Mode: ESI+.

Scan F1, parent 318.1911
strong (>30%): 107.0843 [C8H11+] 135.0800 [C9H11O+] 163.0752 [C10H11O2+] 181.1221 [C11H17O2+] 241.1434 [C13H21O4+ (C2H7NO2 lost)] 269.1389 [C14H21O5+ (CH7NO lost)]
medium (5-30%): 167.1062 [C10H15O2+] 195.0996 209.1178 [C12H17O3+] 242.1459
ID: Likely formula C15H24O6 ([M+NH4]+, ion C15H28NO6+). Elutes at 5.7 min.

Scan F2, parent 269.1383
strong (>30%): 107.0849 [C8H11+] 135.0794 [C9H11O+] 163.0742 [C10H11O2+] 181.1214 [C11H17O2+ (C3H4O3 lost)] 209.1169 [C12H17O3+ (C2H4O2 lost)]
medium (5-30%): 108.0882 167.1094 191.1068 [C12H15O2+ (C2H6O3 lost)] 195.1020 [C11H15O3+ (C3H6O2 lost)] 241.1422 [C13H21O4+ (CO lost)]
ID: The ion is C14H21O5+. Elutes at 5.7 min.

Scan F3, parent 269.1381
strong (>30%): 107.0834 135.0802 [C9H11O+] 163.0736 [C10H11O2+] 181.1210 [C11H17O2+ (C3H4O3 lost)] 195.1040 241.1429 [C13H21O4+ (CO lost)]
medium (5-30%): 167.1042 191.1069 [C12H15O2+ (C2H6O3 lost)] 209.1172 [C12H17O3+ (C2H4O2 lost)] 210.1205
ID: The ion is C14H21O5+. Elutes at 5.7 min.

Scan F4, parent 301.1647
strong (>30%): 107.0861 [C8H11+] 135.0802 [C9H11O+] 163.0745 [C10H11O2+] 181.1232 [C11H17O2+] 195.1012 [C11H15O3+] 209.1173 [C12H17O3+ (C3H8O3 lost)] 241.1435 [C13H21O4+ (C2H4O2 lost)] 269.1386 [C14H21O5+ (CH4O lost)]
medium (5-30%): 182.1274 242.1476
ID: Likely formula C15H24O6 ([M+H]+, ion C15H25O6+). Elutes at 5.7 min.

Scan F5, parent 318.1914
strong (>30%): 135.0793 [C9H11O+] 163.0739 [C10H11O2+] 181.1229 [C11H17O2+] 209.1168 [C12H17O3+] 241.1431 [C13H21O4+ (C2H7NO2 lost)] 269.1392 [C14H21O5+ (CH7NO lost)] 270.1395
medium (5-30%): 107.0860 [C8H11+] 117.0701 [C9H9+] 195.1050
ID: Likely formula C15H24O6 ([M+NH4]+, ion C15H28NO6+). Elutes at 5.7 min.

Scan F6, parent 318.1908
strong (>30%): 135.0791 [C9H11O+] 163.0750 [C10H11O2+] 181.1239 209.1158 [C12H17O3+] 241.1424 [C13H21O4+ (C2H7NO2 lost)] 269.1385 [C14H21O5+ (CH7NO lost)]
medium (5-30%): 107.0822 167.1039 195.0994 270.1442
ID: Likely formula C15H24O6 ([M+NH4]+, ion C15H28NO6+). Elutes at 5.8 min.

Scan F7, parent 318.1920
strong (>30%): 121.0658 [C8H9O+] 149.0591 [C9H9O2+] 167.1070 [C10H15O2+] 195.1030 227.1254 [C12H19O4+ (C3H9NO2 lost)] 241.1430 [C13H21O4+ (C2H7NO2 lost)] 269.1433
medium (5-30%): 163.0735 [C10H11O2+] 181.1233 [C11H17O2+] 255.1227 [C13H19O5+ (C2H9NO lost)]
ID: Likely formula C15H24O6 ([M+NH4]+, ion C15H28NO6+). Elutes at 5.9 min.

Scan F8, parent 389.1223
strong (>30%): 389.1228 [C20H21O8+ precursor]
medium (5-30%): 341.0636 [C18H13O7+ (C2H8O lost)] 359.0767 [C18H15O8+ (C2H6 lost)] 360.0765 374.0981
weak (<5%): 197.0043 313.0737 316.0569 342.0652 373.0954
ID: [M+H]+ of C20H20O8: 5-Demethylnobiletin, COc1ccc(-c2cc(=O)c3c(O)c(OC)c(OC)c(OC)c3o2)cc1OC, or an isomer much like it. Class: Flavonoids. Elutes at 6.0 min.
Structure candidates for C20H20O8 [M+H]+, most likely first: 5-Demethylnobiletin, COc1ccc(-c2cc(=O)c3c(O)c(OC)c(OC)c(OC)c3o2)cc1OC, p=0.48; UNII-8YB4C23QVN, COc1ccc(-c2cc(=O)c3c(OC)c(OC)c(O)c(OC)c3o2)cc1OC, p=0.07; something else, p=0.45

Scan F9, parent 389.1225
strong (>30%): 389.1227 [C20H21O8+ precursor]
medium (5-30%): 341.0650 [C18H13O7+ (C2H8O lost)] 359.0763 [C18H15O8+ (C2H6 lost)] 360.0767
weak (<5%): 169.0141 197.0093 342.0669 356.0894 373.0903 [C19H17O8+ (CH4 lost)] 374.0963
ID: Level 2: 5-Demethylnobiletin | C20H20O8 | [M+H]+ | COc1ccc(-c2cc(=O)c3c(O)c(OC)c(OC)c(OC)c3o2)cc1OC. Elutes at 6.0 min.

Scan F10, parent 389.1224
strong (>30%): 389.1234 [C20H21O8+ precursor]
medium (5-30%): 197.0113 316.0599 341.0661 [C18H13O7+ (C2H8O lost)] 356.0922 359.0742 [C18H15O8+ (C2H6 lost)] 360.0870
weak (<5%): 227.0561 [C10H11O6+] 344.0507 374.0957
ID: Likely formula C20H20O8 ([M+H]+, ion C20H21O8+). Elutes at 6.1 min.

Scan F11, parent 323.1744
strong (>30%): 161.1324 [C12H17+] 323.1719 [C20H23N2O2+ precursor]
medium (5-30%): 131.0882 146.1080 162.1324 163.0549 [C13H7+] 267.1134 [C16H15N2O2+ (C4H8 lost)] 268.1194
weak (<5%): 282.2730 303.2279
ID: Likely formula C20H22N2O2 ([M+H]+, ion C20H23N2O2+). Elutes at 6.7 min.
Structure candidates for C20H22N2O2 [M+H]+, most likely first: 4-[2-(4-tert-butylphenyl)ethoxy]-1H-quinazolin-2-one, CC(C)(C)c1ccc(CCOc2nc(=O)[nH]c3ccccc23)cc1, p=0.10; CC(C)(C)c1ccc(CCOc2ncnc3cc(O)ccc23)cc1 (in silico), p=0.05; CC(C)(C)c1ccc(CCn2c(=O)[nH]c3ccccc3c2=O)cc1 (in silico), p=0.03; something else, p=0.82

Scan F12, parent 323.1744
strong (>30%): 177.1274 [C12H17O+]
medium (5-30%): 147.0553 [C8H7N2O+] 147.0770 169.9882 178.1338 273.0741 305.1235 310.8613
weak (<5%): 133.0625 279.8805
ID: Likely formula C20H22N2O2 ([M+H]+, ion C20H23N2O2+). Class: Diazanaphthalenes. Elutes at 6.8 min.
Structure candidates for C20H22N2O2 [M+H]+, most likely first: CC(C)(C)c1ccc(CCOc2ncnc3ccccc23)c(O)c1 (in silico), p=0.11; CC(C)(CO)c1ccc(CCOc2ncnc3ccccc23)cc1 (in silico), p=0.04; 4-[2-(4-butoxyphenyl)ethoxy]quinazoline, CCCCOc1ccc(CCOc2ncnc3ccccc23)cc1, p=0.03; something else, p=0.82

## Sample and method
Organism or sample type: Citrus sinensis
Acquired on: maXis 4G
Preparation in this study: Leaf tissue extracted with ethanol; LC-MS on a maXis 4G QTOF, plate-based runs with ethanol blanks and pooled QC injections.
Extract: ethanol
Material: leaf
Strain: Valencia orange
Dataset: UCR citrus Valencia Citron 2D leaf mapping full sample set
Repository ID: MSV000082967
